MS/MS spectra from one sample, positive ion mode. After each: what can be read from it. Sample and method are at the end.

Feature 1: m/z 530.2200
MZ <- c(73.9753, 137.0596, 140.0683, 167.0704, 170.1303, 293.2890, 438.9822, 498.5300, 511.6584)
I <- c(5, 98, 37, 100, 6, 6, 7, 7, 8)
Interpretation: Ion C24H36NO12+, likely [M+NH4]+ of C24H32O12; structure open. Estimated probability 0.95. Retention 48 s.
Annotated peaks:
167.0704 C9H11O3+
137.0596 C8H9O2+

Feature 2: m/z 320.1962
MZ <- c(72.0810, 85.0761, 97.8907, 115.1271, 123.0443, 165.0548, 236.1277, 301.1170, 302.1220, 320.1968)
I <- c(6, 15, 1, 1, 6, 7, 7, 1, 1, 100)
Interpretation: Tentative composition C17H26N3O3+. Estimated probability 0.60. Retention 48 s.
Annotated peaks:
320.1968 C17H26N3O3+ precursor
236.1277 C13H18NO3+ (C4H8N2 lost)
165.0548 C9H9O3+
123.0443 C7H7O2+
85.0761 C4H9N2+
72.0810 C4H10N+

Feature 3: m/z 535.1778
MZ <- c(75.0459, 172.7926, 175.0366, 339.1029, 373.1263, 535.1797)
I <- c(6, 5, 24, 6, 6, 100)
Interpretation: Composition C24H32NaO12+; not identified further. Estimated probability 0.91. Retention 50 s.
Annotated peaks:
535.1797 C24H32NaO12+ precursor
373.1263 C18H22NaO7+
175.0366 C8H8NaO3+

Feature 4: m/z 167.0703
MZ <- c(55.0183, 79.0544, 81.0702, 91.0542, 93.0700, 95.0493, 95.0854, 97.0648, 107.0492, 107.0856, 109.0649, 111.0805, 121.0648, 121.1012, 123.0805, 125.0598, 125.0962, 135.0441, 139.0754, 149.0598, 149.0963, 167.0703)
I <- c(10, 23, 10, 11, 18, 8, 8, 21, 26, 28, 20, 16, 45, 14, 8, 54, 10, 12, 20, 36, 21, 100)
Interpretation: Level 3: related to the [M+H]+ ion of 2-(hydroxymethyl)benzoic acid, O=C(O)c1ccccc1CO, with +CH2 (+14.0157 Da). Formula C9H10O3, [M+H]+. The link is tentative. Retention 57 s.
Annotated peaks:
167.0703 C9H11O3+ precursor
149.0598 C9H9O2+ (H2O lost)
139.0754 C8H11O2+ (CO lost)
135.0441 C8H7O2+ (CH4O lost)
125.0598 C7H9O2+ (C2H2O lost)
121.0648 C8H9O+ (CH2O2 lost)
111.0805 C7H11O+ (C2O2 lost)
109.0649 C7H9O+ (C2H2O2 lost)
107.0492 C7H7O+ (C2H4O2 lost)
97.0648 C6H9O+ (C3H2O2 lost)
95.0854 C7H11+ (C2O3 lost)
95.0493 C6H7O+ (C3H4O2 lost)
93.0700 C7H9+ (C2H2O3 lost)
91.0542 C7H7+ (C2H4O3 lost)
81.0702 C6H9+ (C3H2O3 lost)
79.0544 C6H7+ (C3H4O3 lost)
55.0183 C3H3O+

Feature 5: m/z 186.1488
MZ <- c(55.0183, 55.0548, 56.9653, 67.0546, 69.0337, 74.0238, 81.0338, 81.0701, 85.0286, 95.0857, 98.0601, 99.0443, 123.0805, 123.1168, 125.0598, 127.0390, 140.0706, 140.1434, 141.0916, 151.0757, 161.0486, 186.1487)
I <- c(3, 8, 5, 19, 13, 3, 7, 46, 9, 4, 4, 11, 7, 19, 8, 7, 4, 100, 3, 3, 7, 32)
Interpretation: Composition C10H20NO2+; not identified further. Estimated probability 1.00. Retention 60 s.
Chance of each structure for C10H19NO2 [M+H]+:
2-aminodec-4-enoic acid, CCCCCC=CCC(N)C(=O)O, p=14%
5-pentylpyrrolidine-2-carboxylic acid, CCCCCC1CCC(C(=O)O)N1, p=9%
6-butylpiperidine-2-carboxylic acid, CCCCC1CCCC(C(=O)O)N1, p=4%
other, p=73%
Annotated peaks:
186.1487 C10H20NO2+ precursor
140.1434 C9H18N+ (CH2O2 lost)
123.1168 C9H15+ (CH5NO2 lost)
99.0443 C5H7O2+ (C5H13N lost)
95.0857 C7H11+ (C3H9NO2 lost)
85.0286 C4H5O2+
81.0701 C6H9+
81.0338 C5H5O+
69.0337 C4H5O+
67.0546 C5H7+
55.0548 C4H7+

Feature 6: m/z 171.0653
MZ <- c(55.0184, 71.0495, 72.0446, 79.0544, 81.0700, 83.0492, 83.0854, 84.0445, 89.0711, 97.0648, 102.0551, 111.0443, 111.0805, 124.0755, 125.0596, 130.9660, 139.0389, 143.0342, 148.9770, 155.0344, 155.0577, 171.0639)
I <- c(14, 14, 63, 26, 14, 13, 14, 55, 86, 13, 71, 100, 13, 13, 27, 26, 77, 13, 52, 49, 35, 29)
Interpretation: Ion C8H11O4+, likely [M+H]+ of C8H10O4; structure open. Estimated probability 0.91. Retention 61 s.
Annotated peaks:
171.0639 C8H11O4+ precursor
155.0344 C7H7O4+ (CH4 lost)
143.0342 C6H7O4+ (C2H4 lost)
139.0389 C7H7O3+ (CH4O lost)
125.0596 C7H9O2+ (CH2O2 lost)
111.0443 C6H7O2+ (C2H4O2 lost)
97.0648 C6H9O+ (C2H2O3 lost)
83.0854 C6H11+ (C2O4 lost)
83.0492 C5H7O+ (C3H4O3 lost)
81.0700 C6H9+ (C2H2O4 lost)
79.0544 C6H7+ (C2H4O4 lost)
71.0495 C4H7O+
55.0184 C3H3O+

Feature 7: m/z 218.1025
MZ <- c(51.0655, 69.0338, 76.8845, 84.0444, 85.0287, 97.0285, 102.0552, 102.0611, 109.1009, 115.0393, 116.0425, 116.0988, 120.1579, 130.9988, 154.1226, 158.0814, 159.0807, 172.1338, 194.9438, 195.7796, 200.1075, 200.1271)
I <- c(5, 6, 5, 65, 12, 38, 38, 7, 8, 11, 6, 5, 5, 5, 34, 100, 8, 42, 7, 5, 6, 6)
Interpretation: Ion C9H16NO5+, likely [M+H]+ of C9H15NO5; structure open. Class: Carboxylic acids and derivatives. Estimated probability 0.94. Retention 62 s.
Chance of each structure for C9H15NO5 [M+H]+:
4-acetamido-5-ethoxy-5-oxopentanoic acid, CCOC(=O)C(CCC(=O)O)NC(C)=O, p=36%
2-(butanoylamino)pentanedioic acid, CCCC(=O)NC(CCC(=O)O)C(=O)O, p=4%
other, p=60%
Annotated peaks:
158.0814 C7H12NO3+ (C2H4O2 lost)
115.0393 C5H7O3+
109.1009 C8H13+
102.0552 C4H8NO2+
97.0285 C5H5O2+
85.0287 C4H5O2+
84.0444 C4H6NO+
69.0338 C4H5O+

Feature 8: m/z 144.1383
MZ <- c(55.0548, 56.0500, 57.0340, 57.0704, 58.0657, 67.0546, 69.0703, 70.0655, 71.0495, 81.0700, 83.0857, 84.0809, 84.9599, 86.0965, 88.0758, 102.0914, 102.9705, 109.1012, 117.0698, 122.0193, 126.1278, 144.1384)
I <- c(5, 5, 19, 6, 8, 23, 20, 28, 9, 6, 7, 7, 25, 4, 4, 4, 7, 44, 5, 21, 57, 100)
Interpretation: Ion C8H18NO+, likely [M+H]+ of C8H17NO; structure open. Estimated probability 0.82. Retention 77 s.
Annotated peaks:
144.1384 C8H18NO+ precursor
126.1278 C8H16N+ (H2O lost)
109.1012 C8H13+ (H2O + NH3 lost)
102.0914 C5H12NO+ (C3H6 lost)
88.0758 C4H10NO+ (C4H8 lost)
86.0965 C5H12N+ (C3H6O lost)
84.0809 C5H10N+ (C3H8O lost)
83.0857 C6H11+ (C2H7NO lost)
81.0700 C6H9+ (C2H9NO lost)
71.0495 C4H7O+ (C4H11N lost)
70.0655 C4H8N+ (C4H10O lost)
69.0703 C5H9+ (C3H9NO lost)
67.0546 C5H7+ (C3H11NO lost)
58.0657 C3H8N+ (C5H10O lost)
57.0704 C4H9+ (C4H9NO lost)
57.0340 C3H5O+ (C5H13N lost)
56.0500 C3H6N+ (C5H12O lost)
55.0548 C4H7+ (C4H11NO lost)

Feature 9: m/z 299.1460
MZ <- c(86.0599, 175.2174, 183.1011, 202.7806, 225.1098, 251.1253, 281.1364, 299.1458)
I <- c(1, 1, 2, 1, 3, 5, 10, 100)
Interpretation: Ion C13H24NaO6+, likely [M+Na]+ of C13H24O6; structure open. Estimated probability 0.92. Retention 82 s.
Annotated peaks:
299.1458 C13H24NaO6+ precursor
281.1364 C13H22NaO5+ (H2O lost)
251.1253 C12H20NaO4+ (CH4O2 lost)
225.1098 C10H18NaO4+ (C3H6O2 lost)
183.1011 C10H15O3+

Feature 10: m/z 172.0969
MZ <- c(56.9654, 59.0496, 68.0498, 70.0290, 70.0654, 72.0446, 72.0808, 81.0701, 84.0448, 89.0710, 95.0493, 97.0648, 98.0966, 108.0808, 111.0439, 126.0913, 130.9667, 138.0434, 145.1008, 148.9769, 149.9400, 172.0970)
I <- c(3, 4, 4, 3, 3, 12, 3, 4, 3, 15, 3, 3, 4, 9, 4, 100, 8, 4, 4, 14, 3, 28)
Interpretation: Composition C8H14NO3+; not identified further. Estimated probability 1.00. Retention 86 s.
Annotated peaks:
172.0970 C8H14NO3+ precursor
126.0913 C7H12NO+ (CH2O2 lost)
108.0808 C7H10N+ (CH2O2 + H2O lost)
98.0966 C6H12N+ (C2H2O3 lost)
72.0446 C3H6NO+
68.0498 C4H6N+

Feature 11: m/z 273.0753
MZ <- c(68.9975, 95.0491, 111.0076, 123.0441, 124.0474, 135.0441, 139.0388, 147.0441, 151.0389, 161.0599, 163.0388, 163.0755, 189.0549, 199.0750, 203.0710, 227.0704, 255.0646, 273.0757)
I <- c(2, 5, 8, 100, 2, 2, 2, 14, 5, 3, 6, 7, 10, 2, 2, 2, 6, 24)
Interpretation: Level 3: related to the [M+H]+ ion of Melilitocarpan B, COc1ccc2c(c1O)OCC1c3ccc(O)cc3OC21, with -CH2 (-14.0157 Da). Likely C15H12O5, observed as [M+H]+. Treat the relationship as a lead only. Retention 92 s.
Annotated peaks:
273.0757 C15H13O5+ precursor
255.0646 C15H11O4+ (H2O lost)
227.0704 C14H11O3+ (CH2O2 lost)
199.0750 C13H11O2+ (C2H2O3 lost)
163.0388 C9H7O3+
147.0441 C9H7O2+
139.0388 C7H7O3+
135.0441 C8H7O2+
123.0441 C7H7O2+
95.0491 C6H7O+

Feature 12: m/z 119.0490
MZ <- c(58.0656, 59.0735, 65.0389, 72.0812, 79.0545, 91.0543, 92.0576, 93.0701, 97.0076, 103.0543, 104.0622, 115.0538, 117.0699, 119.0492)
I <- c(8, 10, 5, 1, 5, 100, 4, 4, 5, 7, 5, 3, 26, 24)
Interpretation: Composition C8H7O+; not identified further. Estimated probability 1.00. Retention 93 s.
Chance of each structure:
Phenylacetic acid, O=C(O)Cc1ccccc1 as [M+H-H2O]+, p=18%
Benzofuran, c1ccc2occc2c1 as [M+H]+, p=7%
2-[(E)-but-1-en-3-ynyl]furan, C#CC=Cc1ccco1 as [M+H]+, p=4%
other, p=71%
Annotated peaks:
119.0492 C8H7O+ precursor
91.0543 C7H7+ (CO lost)
65.0389 C5H5+ (C3H2O lost)

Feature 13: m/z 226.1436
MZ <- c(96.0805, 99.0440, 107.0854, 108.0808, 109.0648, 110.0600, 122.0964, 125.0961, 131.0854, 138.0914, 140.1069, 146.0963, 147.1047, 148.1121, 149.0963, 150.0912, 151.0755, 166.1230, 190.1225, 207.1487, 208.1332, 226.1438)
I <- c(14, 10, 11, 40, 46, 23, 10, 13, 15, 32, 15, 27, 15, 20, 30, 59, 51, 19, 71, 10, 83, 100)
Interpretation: Ion C12H20NO3+, likely [M+H]+ of C12H19NO3; structure open. Estimated probability 0.83. Retention 102 s.
Annotated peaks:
226.1438 C12H20NO3+ precursor
208.1332 C12H18NO2+ (H2O lost)
190.1225 C12H16NO+ (2 H2O lost)
166.1230 C10H16NO+ (C2H4O2 lost)
151.0755 C9H11O2+ (C3H9NO lost)
150.0912 C9H12NO+ (C3H8O2 lost)
148.1121 C10H14N+ (C2H6O3 lost)
147.1047 C10H13N+•
146.0963 C10H12N+ (C2H8O3 lost)
140.1069 C8H14NO+ (C4H6O2 lost)
138.0914 C8H12NO+ (C4H8O2 lost)
131.0854 C10H11+ (C2H9NO3 lost)
122.0964 C8H12N+
110.0600 C6H8NO+
109.0648 C7H9O+
108.0808 C7H10N+
107.0854 C8H11+
99.0440 C5H7O2+
96.0805 C6H10N+

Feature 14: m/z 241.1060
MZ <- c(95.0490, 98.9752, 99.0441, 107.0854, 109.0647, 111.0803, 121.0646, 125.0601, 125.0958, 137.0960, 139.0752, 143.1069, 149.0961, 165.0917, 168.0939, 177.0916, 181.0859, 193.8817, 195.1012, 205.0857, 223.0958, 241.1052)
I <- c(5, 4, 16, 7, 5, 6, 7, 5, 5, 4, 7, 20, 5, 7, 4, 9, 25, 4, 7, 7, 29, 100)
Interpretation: No confident match or formula. Retention 103 s.

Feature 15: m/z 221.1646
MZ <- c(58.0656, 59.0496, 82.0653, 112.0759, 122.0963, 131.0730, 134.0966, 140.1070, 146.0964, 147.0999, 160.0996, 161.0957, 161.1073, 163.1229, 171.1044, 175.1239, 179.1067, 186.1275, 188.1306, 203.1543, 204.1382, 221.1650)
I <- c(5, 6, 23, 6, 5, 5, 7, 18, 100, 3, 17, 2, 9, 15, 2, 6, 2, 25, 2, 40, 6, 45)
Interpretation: Ion C13H21N2O+, likely [M+H]+ of C13H20N2O; structure open. Estimated probability 0.86. Retention 108 s.
Annotated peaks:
221.1650 C13H21N2O+ precursor
204.1382 C13H18NO+ (NH3 lost)
203.1543 C13H19N2+ (H2O lost)
186.1275 C13H16N+ (H2O + NH3 lost)
175.1239 C11H15N2+ (C2H6O lost)
163.1229 C10H15N2+ (C3H6O lost)
161.1073 C10H13N2+ (C3H8O lost)
160.0996 C10H12N2+•
146.0964 C10H12N+ (C3H9NO lost)
140.1070 C8H14NO+ (C5H7N lost)
134.0966 C9H12N+ (C4H9NO lost)
122.0963 C8H12N+ (C5H9NO lost)
112.0759 C6H10NO+
82.0653 C5H8N+
59.0496 C3H7O+
58.0656 C3H8N+

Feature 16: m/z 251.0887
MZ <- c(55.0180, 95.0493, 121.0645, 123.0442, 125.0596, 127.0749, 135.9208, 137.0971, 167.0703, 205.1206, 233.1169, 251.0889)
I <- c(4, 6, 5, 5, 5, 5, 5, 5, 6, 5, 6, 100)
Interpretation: Composition C11H16NaO5+; not identified further. This ion alone may not settle the call. Estimated probability 0.91. Retention 108 s.
Annotated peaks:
251.0889 C11H16NaO5+ precursor
167.0703 C9H11O3+ (C2H5NaO2 lost)
137.0971 C9H13O+
127.0749 C7H11O2+
125.0596 C7H9O2+
123.0442 C7H7O2+
121.0645 C8H9O+
95.0493 C6H7O+
55.0180 C3H3O+

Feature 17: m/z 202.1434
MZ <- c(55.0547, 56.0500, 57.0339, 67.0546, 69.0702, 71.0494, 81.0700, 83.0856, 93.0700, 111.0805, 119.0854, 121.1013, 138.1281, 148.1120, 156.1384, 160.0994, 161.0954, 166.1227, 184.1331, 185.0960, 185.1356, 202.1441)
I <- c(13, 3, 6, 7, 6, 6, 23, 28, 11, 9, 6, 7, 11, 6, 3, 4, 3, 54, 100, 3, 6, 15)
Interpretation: Ion C10H20NO3+, likely [M+H]+ of C10H19NO3; structure open. Estimated probability 0.78. Retention 108 s.
Chance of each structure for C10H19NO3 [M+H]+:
10-amino-9-oxodecanoic acid, NCC(=O)CCCCCCCC(=O)O, p=10%
other, p=90%
Annotated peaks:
202.1441 C10H20NO3+ precursor
184.1331 C10H18NO2+ (H2O lost)
166.1227 C10H16NO+ (2 H2O lost)
148.1120 C10H14N+ (3 H2O lost)
138.1281 C9H16N+ (CH2O2 + H2O lost)
119.0854 C9H11+ (CH9NO3 lost)
111.0805 C7H11O+ (C3H9NO2 lost)
93.0700 C7H9+
83.0856 C6H11+
81.0700 C6H9+
71.0494 C4H7O+
69.0702 C5H9+
67.0546 C5H7+
57.0339 C3H5O+
55.0547 C4H7+

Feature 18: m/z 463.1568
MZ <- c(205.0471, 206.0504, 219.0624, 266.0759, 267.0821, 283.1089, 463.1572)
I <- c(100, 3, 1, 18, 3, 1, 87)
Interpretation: Ion C21H28NaO10+, likely [M+Na]+ of C21H28O10; structure open. Estimated probability 0.90. Retention 109 s.
Chance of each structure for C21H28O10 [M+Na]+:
COc1cc(C(O)C(CO)Oc2c(OC)cc(C(O)C(O)CO)cc2OC)ccc1O, p=39%
other, p=61%
Annotated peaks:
463.1572 C21H28NaO10+ precursor
266.0759 C11H15NaO6+•
205.0471 C9H10NaO4+

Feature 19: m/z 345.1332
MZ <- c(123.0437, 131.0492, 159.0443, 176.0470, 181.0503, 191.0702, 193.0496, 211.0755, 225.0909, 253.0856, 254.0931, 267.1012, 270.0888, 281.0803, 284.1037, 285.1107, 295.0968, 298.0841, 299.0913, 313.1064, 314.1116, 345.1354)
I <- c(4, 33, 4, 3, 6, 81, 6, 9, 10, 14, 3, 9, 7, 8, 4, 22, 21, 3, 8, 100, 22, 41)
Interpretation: Composition C19H21O6+; not identified further. Estimated probability 0.99. Retention 109 s.
Annotated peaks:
345.1354 C19H21O6+ precursor
313.1064 C18H17O5+ (CH4O lost)
299.0913 C17H15O5+ (C2H6O lost)
295.0968 C18H15O4+ (CH6O2 lost)
281.0803 C17H13O4+ (C2H8O2 lost)
267.1012 C17H15O3+ (C2H6O3 lost)
253.0856 C16H13O3+ (C3H8O3 lost)
225.0909 C15H13O2+
211.0755 C14H11O2+
193.0496 C10H9O4+
191.0702 C11H11O3+
181.0503 C9H9O4+
159.0443 C10H7O2+
131.0492 C9H7O+

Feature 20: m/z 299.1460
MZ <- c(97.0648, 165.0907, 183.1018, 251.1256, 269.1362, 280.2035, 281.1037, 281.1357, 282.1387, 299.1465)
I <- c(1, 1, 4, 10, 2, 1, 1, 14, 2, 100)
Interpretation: Ion C13H24NaO6+, likely [M+Na]+ of C13H24O6; structure open. Estimated probability 0.92. Retention 112 s.
Annotated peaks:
299.1465 C13H24NaO6+ precursor
281.1357 C13H22NaO5+ (H2O lost)
269.1362 C12H22NaO5+ (CH2O lost)
251.1256 C12H20NaO4+ (CH4O2 lost)
183.1018 C10H15O3+

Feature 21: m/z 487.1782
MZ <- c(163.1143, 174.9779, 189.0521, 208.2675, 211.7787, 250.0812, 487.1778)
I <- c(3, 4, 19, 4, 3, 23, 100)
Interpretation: No confident match or formula. Retention 113 s.

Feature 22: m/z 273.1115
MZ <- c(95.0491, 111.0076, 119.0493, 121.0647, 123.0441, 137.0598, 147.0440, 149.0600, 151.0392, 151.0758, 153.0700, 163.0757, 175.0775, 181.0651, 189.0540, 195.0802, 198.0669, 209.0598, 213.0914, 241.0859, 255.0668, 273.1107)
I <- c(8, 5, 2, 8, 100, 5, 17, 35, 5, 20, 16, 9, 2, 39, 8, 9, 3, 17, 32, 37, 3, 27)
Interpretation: Ion C16H17O4+, likely [M+H]+ of C16H16O4; structure open. Class: Stilbenes. Estimated probability 0.99. Retention 114 s.
Chance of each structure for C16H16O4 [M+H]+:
3,3'-dimethoxystilbene-4,4'-diol, COc1cc(C=Cc2ccc(O)c(OC)c2)ccc1O, p=30%
COc1ccc(C=Cc2ccc(OC)c(O)c2)cc1O, p=7%
COc1cc(C=Cc2cccc(OC)c2O)ccc1O, p=6%
other, p=57%
Annotated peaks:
273.1107 C16H17O4+ precursor
241.0859 C15H13O3+ (CH4O lost)
213.0914 C14H13O2+ (C2H4O2 lost)
209.0598 C14H9O2+ (C2H8O2 lost)
195.0802 C14H11O+ (C2H6O3 lost)
189.0540 C11H9O3+ (C5H8O lost)
181.0651 C13H9O+ (C3H8O3 lost)
163.0757 C10H11O2+
153.0700 C12H9+
151.0758 C9H11O2+
151.0392 C8H7O3+
149.0600 C9H9O2+
147.0440 C9H7O2+
137.0598 C8H9O2+
123.0441 C7H7O2+
121.0647 C8H9O+
111.0076 C5H3O3+
95.0491 C6H7O+

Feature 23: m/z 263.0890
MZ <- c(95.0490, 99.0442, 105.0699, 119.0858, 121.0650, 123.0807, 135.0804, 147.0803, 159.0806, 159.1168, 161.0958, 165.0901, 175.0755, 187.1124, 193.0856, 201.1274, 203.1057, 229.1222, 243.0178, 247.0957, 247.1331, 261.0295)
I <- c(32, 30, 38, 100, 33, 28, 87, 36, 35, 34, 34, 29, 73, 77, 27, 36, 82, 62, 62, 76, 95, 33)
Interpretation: Composition C12H16NaO5+; not identified further. This ion alone may not settle the call. Estimated probability 0.94. Retention 114 s.
Annotated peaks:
193.0856 C11H13O3+ (CH3NaO2 lost)
175.0755 C11H11O2+ (CH5NaO3 lost)
165.0901 C10H13O2+ (C2H3NaO3 lost)
161.0958 C11H13O+
159.0806 C11H11O+
147.0803 C10H11O+
121.0650 C8H9O+
119.0858 C9H11+
105.0699 C8H9+
99.0442 C5H7O2+
95.0490 C6H7O+

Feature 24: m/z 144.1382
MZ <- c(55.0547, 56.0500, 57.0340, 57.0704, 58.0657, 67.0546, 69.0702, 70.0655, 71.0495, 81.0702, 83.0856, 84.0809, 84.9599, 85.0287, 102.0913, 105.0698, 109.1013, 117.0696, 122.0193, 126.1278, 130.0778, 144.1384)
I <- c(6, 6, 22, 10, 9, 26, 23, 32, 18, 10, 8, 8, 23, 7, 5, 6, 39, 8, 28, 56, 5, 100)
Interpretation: Ion C8H18NO+, likely [M+H]+ of C8H17NO; structure open. Estimated probability 0.82. Retention 117 s.
Annotated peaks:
144.1384 C8H18NO+ precursor
126.1278 C8H16N+ (H2O lost)
109.1013 C8H13+ (H2O + NH3 lost)
102.0913 C5H12NO+ (C3H6 lost)
84.0809 C5H10N+ (C3H8O lost)
83.0856 C6H11+ (C2H7NO lost)
81.0702 C6H9+ (C2H9NO lost)
71.0495 C4H7O+ (C4H11N lost)
70.0655 C4H8N+ (C4H10O lost)
69.0702 C5H9+ (C3H9NO lost)
67.0546 C5H7+ (C3H11NO lost)
58.0657 C3H8N+ (C5H10O lost)
57.0704 C4H9+ (C4H9NO lost)
57.0340 C3H5O+ (C5H13N lost)
56.0500 C3H6N+ (C5H12O lost)
55.0547 C4H7+ (C4H11NO lost)

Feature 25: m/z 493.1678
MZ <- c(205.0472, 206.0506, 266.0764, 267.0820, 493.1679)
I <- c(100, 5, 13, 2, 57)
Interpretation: Ion C22H30NaO11+, likely [M+Na]+ of C22H30O11; structure open. Estimated probability 0.97. Retention 117 s.
Chance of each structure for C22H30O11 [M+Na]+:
COc1cc(C(O)C(CO)Oc2c(OC)cc(C(O)C(O)CO)cc2OC)cc(OC)c1O (in silico), p=18%
other, p=82%
Annotated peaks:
493.1679 C22H30NaO11+ precursor
266.0764 C11H15NaO6+•
205.0472 C9H10NaO4+

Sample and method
Species: Homo sapiens
Mass spectrometer: Q Exactive
Extract: ethanol-water (9:1)
Time: visit 1
Method: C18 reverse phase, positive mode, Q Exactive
Treatment: sleep restriction/sleep loss
Material: stool
Data set: ONR Primary - Stool
Tags: metabolomics, GNPS, Humans, Sleep
